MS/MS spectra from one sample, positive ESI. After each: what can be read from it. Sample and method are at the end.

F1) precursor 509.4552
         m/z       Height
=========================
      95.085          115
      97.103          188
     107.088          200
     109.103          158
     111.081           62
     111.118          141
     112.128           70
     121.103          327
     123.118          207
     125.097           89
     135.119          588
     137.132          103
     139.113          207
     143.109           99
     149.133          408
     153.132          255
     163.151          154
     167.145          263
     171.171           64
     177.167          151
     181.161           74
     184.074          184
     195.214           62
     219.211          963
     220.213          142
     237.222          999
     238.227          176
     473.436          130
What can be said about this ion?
Ion formula C32H61O4+; adduct and structure open. Class: Fatty Acyls. Retention time: 426 s.
Peak assignments: 95.085 C7H11+; 109.103 C8H13+; 111.081 C7H11O+; 111.118 C8H15+; 123.118 C9H15+; 125.097 C8H13O+; 137.132 C10H17+; 139.113 C9H15O+; 149.133 C11H17+; 219.211 C16H27+; 237.222 C16H29O+; 473.436 C32H57O2+ loss of 2 H2O

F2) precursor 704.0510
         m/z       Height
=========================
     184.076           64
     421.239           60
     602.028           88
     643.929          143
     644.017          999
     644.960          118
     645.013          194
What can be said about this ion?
Level 4: C18H20F3N3O23 | [M+H]+. Retention time: 776 s.
Peak assignments: 645.013 C16H16F3N2O22+ loss of C2H5NO

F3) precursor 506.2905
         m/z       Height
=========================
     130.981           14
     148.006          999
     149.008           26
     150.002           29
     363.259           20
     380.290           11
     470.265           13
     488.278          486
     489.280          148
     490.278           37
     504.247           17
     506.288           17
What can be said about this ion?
Ion formula C26H45NNaO5S+; adduct and structure open. Retention time: 319 s.
Peak assignments: 148.006 C4H6NO3S+; 488.278 C26H43NNaO4S+ loss of H2O; 506.288 precursor

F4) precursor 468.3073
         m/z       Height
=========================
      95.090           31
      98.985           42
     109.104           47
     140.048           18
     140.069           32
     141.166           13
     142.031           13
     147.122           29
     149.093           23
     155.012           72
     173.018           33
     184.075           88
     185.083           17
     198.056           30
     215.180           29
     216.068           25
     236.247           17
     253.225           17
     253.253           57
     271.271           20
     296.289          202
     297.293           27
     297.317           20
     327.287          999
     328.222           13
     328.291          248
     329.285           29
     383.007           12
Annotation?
Ion formula C22H47NO7P+; adduct and structure open. Class: Glycerophospholipids. Retention time: 367 s.
Peak assignments: 98.985 H4O4P+; 253.253 C17H33O+; 327.287 C20H39O3+

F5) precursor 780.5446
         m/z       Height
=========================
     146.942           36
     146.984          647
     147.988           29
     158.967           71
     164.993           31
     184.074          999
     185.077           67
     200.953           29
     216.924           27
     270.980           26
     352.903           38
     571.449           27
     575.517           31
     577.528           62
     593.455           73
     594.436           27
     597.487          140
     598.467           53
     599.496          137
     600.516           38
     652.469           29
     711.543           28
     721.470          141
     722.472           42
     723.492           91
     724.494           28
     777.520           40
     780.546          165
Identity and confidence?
Lipid PC 36:5 (C44H78NO8P, [M+H]+); chains and positions are not fixed. Retention time: 529 s.
Peak assignments: 146.984 C4H4O4P+; 158.967 CH4O7P+; 577.528 C34H74O4P+; 593.455 C32H66O7P+; 723.492 C41H72O8P+ loss of C3H7N; 780.546 precursor

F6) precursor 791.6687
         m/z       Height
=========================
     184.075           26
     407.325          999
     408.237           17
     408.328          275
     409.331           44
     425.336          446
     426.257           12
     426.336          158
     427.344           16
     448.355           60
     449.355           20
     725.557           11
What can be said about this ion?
Ion formula C54H88NaO2+; adduct and structure open. Class: Steroids and steroid derivatives. Retention time: 556 s.
Chance of each structure for C27H44O [2M+Na]+: Vitamin D3, C=C1CCC(O)CC1=CC=C1CCCC2(C)C1CCC2C(C)CCCC(C)C (0.30); CC(C)CCCC(C)C1CCC2C3CC(=O)C45CC4CCC5(C)C3CCC12C (0.09); something else (0.61)
Peak assignments: 407.325 C27H44NaO+; 425.336 C27H46NaO2+

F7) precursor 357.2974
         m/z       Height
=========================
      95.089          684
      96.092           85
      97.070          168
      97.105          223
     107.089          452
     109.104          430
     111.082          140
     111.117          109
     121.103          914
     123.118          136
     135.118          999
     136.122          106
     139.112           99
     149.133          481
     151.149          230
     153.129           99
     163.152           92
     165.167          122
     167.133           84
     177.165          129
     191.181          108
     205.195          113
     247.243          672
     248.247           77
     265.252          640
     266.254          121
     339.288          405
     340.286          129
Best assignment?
C21H41O4+; most likely C21H40O4 as [M+H]+. No structure assigned. Class: Glycerolipids. Retention time: 437 s.
Peak assignments: 111.082 C7H11O+; 111.117 C8H15+; 123.118 C9H15+; 135.118 C10H15+; 139.112 C9H15O+; 149.133 C11H17+; 151.149 C11H19+; 177.165 C13H21+; 191.181 C14H23+; 247.243 C18H31+; 265.252 C18H33O+ loss of C3H8O3; 339.288 C21H39O3+ loss of H2O

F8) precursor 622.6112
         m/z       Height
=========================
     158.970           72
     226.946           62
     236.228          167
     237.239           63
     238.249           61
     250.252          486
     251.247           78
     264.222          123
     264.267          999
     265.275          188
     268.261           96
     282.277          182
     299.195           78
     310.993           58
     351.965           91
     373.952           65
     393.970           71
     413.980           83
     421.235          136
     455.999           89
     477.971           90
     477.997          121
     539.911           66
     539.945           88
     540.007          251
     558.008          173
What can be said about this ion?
Fragments are those of a ceramide. Mass fits Cer 40:1;O2, C40H79NO3, as [M+H]+. Retention time: 701 s.
Peak assignments: 250.252 C17H32N+; 264.267 C18H34N+; 268.261 C17H34NO+; 282.277 C18H36NO+

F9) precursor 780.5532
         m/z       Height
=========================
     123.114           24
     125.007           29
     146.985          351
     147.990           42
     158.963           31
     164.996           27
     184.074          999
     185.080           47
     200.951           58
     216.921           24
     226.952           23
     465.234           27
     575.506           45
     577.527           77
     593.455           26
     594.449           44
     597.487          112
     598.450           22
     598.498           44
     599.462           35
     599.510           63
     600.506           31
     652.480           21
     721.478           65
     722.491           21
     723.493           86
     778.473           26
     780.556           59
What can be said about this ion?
Lipid PC 36:5 (C44H78NO8P, [M+H]+); chains and positions are not fixed. Retention time: 530 s.
Peak assignments: 146.985 C4H4O4P+; 575.506 C37H67O4+; 577.527 C34H74O4P+; 594.449 C31H65NO7P+; 721.478 C41H70O8P+ loss of C3H9N; 723.493 C41H72O8P+ loss of C3H7N; 780.556 precursor

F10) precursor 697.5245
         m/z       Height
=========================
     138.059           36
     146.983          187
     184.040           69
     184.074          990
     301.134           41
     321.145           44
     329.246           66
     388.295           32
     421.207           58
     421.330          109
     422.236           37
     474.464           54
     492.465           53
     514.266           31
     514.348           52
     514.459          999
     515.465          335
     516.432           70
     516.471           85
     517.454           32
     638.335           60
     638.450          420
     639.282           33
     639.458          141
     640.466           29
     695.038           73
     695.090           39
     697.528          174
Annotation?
Ion formula C37H75N2NaO6P+; adduct and structure open. Retention time: 482 s.
Peak assignments: 638.450 C34H66NNaO6P+ loss of C3H9N; 697.528 precursor

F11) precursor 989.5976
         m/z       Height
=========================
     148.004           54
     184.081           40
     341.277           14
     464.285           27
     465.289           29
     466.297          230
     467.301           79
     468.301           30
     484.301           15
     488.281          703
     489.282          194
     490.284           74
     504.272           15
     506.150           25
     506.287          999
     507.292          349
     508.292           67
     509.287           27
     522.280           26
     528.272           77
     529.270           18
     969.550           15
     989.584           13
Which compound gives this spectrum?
Ion formula C52H90N2NaO10S2+; adduct and structure open. Class: Steroids and steroid derivatives. Retention time: 319 s.
Chance of each structure for C26H45NO5S [2M+Na]+: Taurolithocholic acid, CC(CCC(=O)NCCS(=O)(=O)O)C1CCC2C3CCC4CC(O)CCC4(C)C3CCC12C (0.30); CC(CCC(=O)NCCS(=O)(=O)O)C1CCC2C3CCC4CC(O)CCC4(C)C3CC(C)C12 (0.04); CC(CCC(=O)NCCS(=O)(=O)O)C1CCC2C3C(O)CC4CCCCC4(C)C3CCC12C (0.04); something else (0.62)

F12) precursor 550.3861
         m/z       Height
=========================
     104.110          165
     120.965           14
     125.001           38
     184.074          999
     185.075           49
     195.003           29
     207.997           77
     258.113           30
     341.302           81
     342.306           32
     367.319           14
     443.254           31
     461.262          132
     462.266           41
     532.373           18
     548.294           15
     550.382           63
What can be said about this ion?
Lipid LPC 20:1 (C28H56NO7P, [M+H]+); chains and positions are not fixed. Retention time: 393 s.
Peak assignments: 341.302 C21H41O3+; 550.382 precursor

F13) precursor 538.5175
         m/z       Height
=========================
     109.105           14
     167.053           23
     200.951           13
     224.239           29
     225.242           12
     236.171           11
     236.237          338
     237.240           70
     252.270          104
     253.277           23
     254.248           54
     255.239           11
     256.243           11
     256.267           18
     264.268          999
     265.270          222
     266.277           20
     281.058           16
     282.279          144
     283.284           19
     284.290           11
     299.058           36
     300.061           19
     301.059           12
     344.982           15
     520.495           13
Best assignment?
Fragments are those of a ceramide. Mass fits Cer 34:1;O2, C34H67NO3, as [M+H]+. Sum composition; the individual chains are not resolved. Retention time: 564 s.
Peak assignments: 236.237 C16H30N+; 252.270 C17H34N+; 254.248 C16H32NO+; 264.268 C18H34N+; 282.279 C18H36NO+

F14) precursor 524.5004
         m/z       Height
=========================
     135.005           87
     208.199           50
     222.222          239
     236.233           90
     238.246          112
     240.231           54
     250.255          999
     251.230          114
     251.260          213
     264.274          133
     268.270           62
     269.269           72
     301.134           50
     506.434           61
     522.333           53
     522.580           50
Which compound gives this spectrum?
Lipid Cer 33:1;O2 (C33H65NO3, [M+H]+); chains and positions are not fixed. Retention time: 552 s.
Peak assignments: 222.222 C15H28N+; 240.231 C15H30NO+; 250.255 C17H32N+

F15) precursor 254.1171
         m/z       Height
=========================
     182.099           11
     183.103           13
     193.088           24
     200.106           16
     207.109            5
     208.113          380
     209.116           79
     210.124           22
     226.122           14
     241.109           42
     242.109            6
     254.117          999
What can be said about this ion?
C16H16NO2+; most likely C16H15NO2 as [M+H]+. No structure assigned. Retention time: 161 s.
Chance of each structure for C16H15NO2 [M+H]+: CC(C(=O)O)c1ccc2c3ccccc3n(C)c2c1 (in silico) (0.07); 2-methyl-3-[4-(pyridin-3-ylmethyl)phenyl]prop-2-enoic acid, CC(=Cc1ccc(Cc2cccnc2)cc1)C(=O)O (0.04); 2-(7-amino-9H-fluoren-2-yl)propanoic acid, CC(C(=O)O)c1ccc2c(c1)Cc1cc(N)ccc1-2 (0.03); something else (0.86)
Peak assignments: 200.106 C13H14NO+ loss of C3H2O; 208.113 C15H14N+ loss of CH2O2; 254.117 precursor

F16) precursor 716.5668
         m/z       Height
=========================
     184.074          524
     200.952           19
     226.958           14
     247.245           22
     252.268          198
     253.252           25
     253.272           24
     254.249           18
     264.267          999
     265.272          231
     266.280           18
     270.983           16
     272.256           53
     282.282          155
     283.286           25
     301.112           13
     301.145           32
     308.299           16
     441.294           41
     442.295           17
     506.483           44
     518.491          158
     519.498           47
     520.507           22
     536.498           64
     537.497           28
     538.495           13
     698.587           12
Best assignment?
C40H77NO9, [M+H]+: HexCer 34:1;O3 or an isomer (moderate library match). Compound class: hexosylceramide. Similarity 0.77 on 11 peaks. Retention time: 511 s.
Peak assignments: 184.074 C12H10NO+; 247.245 C18H31+; 252.268 C17H34N+; 254.249 C16H32NO+; 264.267 C18H34N+; 272.256 C16H34NO2+; 518.491 C34H64NO2+; 520.507 C34H66NO2+; 536.498 C34H66NO3+

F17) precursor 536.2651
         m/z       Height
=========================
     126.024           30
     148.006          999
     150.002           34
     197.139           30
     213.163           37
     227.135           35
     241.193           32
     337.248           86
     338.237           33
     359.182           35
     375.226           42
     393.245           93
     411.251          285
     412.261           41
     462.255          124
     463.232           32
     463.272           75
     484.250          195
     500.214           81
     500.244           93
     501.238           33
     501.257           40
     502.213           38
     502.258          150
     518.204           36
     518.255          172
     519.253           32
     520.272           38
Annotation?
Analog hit: Taurocholic acid | CC(CCC(O)=NCCS(=O)(=O)O)C1CCC2C3C(O)CC4CC(O)CCC4(C)C3CC(O)C12C | [M+Na]+ | delta -2.0157 | -H2. Likely C26H43NO7S, observed as [M+Na]+. The scaffold is a hypothesis. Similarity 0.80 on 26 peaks. Retention time: 243 s.
Peak assignments: 148.006 C4H6NO3S+; 337.248 C22H34NaO+; 462.255 C22H40NO7S+ loss of C4H3Na; 518.255 C26H41NNaO6S+ loss of H2O

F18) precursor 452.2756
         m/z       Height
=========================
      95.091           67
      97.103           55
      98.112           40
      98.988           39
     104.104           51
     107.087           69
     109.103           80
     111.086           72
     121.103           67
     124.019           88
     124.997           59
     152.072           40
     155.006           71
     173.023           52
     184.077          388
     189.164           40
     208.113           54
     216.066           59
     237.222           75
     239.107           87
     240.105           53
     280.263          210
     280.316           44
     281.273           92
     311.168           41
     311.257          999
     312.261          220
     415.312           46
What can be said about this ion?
Ion formula C21H43NO7P+; adduct and structure open. Retention time: 334 s.
Peak assignments: 184.077 C12H10NO+; 189.164 C14H21+; 208.113 C15H14N+; 237.222 C16H29O+; 280.263 C18H34NO+; 311.257 C19H35O3+

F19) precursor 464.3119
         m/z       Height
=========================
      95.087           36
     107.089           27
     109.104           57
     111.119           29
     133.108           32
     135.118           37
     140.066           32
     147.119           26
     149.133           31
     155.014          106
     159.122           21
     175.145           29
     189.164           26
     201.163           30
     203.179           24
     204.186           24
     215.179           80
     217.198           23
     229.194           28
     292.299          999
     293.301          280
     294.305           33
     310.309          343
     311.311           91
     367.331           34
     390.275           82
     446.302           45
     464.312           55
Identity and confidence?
C23H47NO6P+; most likely C23H46NO6P as [M+H]+. No structure assigned. Retention time: 369 s.
Chance of each structure for C23H46NO6P [M+H]+: CCCCCC=CCC=CCCCCCCCCNCCOP(=O)(O)OCC(O)CO (in silico) (0.14); something else (0.86)
Peak assignments: 215.179 C16H23+; 292.299 C20H38N+; 310.309 C20H40NO+; 390.275 C20H41NO4P+ loss of C3H6O2; 446.302 C23H45NO5P+ loss of H2O; 464.312 precursor

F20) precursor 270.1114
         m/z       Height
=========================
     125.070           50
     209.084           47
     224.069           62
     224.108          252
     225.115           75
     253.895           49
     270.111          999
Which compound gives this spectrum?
C16H16NO3+; most likely C16H15NO3 as [M+H]+. No structure assigned. Retention time: 108 s.
Chance of each structure for C16H15NO3 [M+H]+: CC(C(=O)O)c1ccc2c(c1)CCc1cccnc1O2 (0.14); alpha-(4-methoxyphenyl)-6-methyl-2-pyridineacrylic acid, COc1ccc(C(=Cc2cccc(C)n2)C(=O)O)cc1 (0.04); 2-(2-methyl-5H-chromeno[2,3-b]pyridin-7-yl)propanoic acid, Cc1ccc2c(n1)Oc1ccc(C(C)C(=O)O)cc1C2 (0.04); 2-(4-methyl-5H-chromeno[2,3-b]pyridin-7-yl)propanoic acid, Cc1ccnc2c1Cc1cc(C(C)C(=O)O)ccc1O2 (0.04); 2-(3-methyl-5H-chromeno[2,3-b]pyridin-7-yl)propanoic acid, Cc1cnc2c(c1)Cc1cc(C(C)C(=O)O)ccc1O2 (0.04); something else (0.70)
Peak assignments: 224.069 C14H10NO2+ loss of C2H6O; 224.108 C15H14NO+ loss of CH2O2; 270.111 precursor

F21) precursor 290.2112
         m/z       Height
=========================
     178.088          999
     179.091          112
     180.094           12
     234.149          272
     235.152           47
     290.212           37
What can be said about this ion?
Ion formula C18H28NO2+; adduct and structure open. Retention time: 341 s.
Peak assignments: 178.088 C10H12NO2+; 234.149 C14H20NO2+ loss of C4H8; 290.212 precursor

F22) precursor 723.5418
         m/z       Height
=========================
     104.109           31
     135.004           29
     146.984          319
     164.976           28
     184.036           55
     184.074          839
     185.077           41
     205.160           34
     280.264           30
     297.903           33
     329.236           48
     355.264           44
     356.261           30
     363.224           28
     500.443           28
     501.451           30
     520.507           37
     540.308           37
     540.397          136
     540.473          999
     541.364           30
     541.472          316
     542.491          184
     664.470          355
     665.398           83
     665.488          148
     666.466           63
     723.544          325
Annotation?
C39H77N2NaO6P+; most likely C39H77N2O6P as [M+Na]+. No structure assigned. Class: Sphingolipids. Retention time: 486 s.
Peak assignments: 146.984 C4H4O4P+; 664.470 C36H68NNaO6P+ loss of C3H9N; 665.488 C37H71NaO6P+ loss of C2H6N2; 723.544 precursor

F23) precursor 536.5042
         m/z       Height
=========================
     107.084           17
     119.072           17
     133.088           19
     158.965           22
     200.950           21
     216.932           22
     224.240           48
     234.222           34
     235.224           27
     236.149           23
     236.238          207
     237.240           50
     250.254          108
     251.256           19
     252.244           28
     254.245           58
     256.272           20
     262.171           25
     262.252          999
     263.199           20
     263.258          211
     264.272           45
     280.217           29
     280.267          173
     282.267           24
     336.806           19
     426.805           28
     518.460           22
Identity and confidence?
C34H66NO3+; most likely C34H65NO3 as [M+H]+. No structure assigned. Retention time: 543 s.
Peak assignments: 236.238 C16H30N+; 250.254 C17H32N+; 254.245 C16H32NO+; 262.252 C18H32N+

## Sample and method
Source given for the study: animalia
Acquired on: maXis
Preparation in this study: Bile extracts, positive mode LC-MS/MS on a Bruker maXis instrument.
Material: bile
Method: positive mode LC-MS/MS, maXis
Study: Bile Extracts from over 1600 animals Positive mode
Keywords: Bile Acids, Animals, Bile Salts
Repository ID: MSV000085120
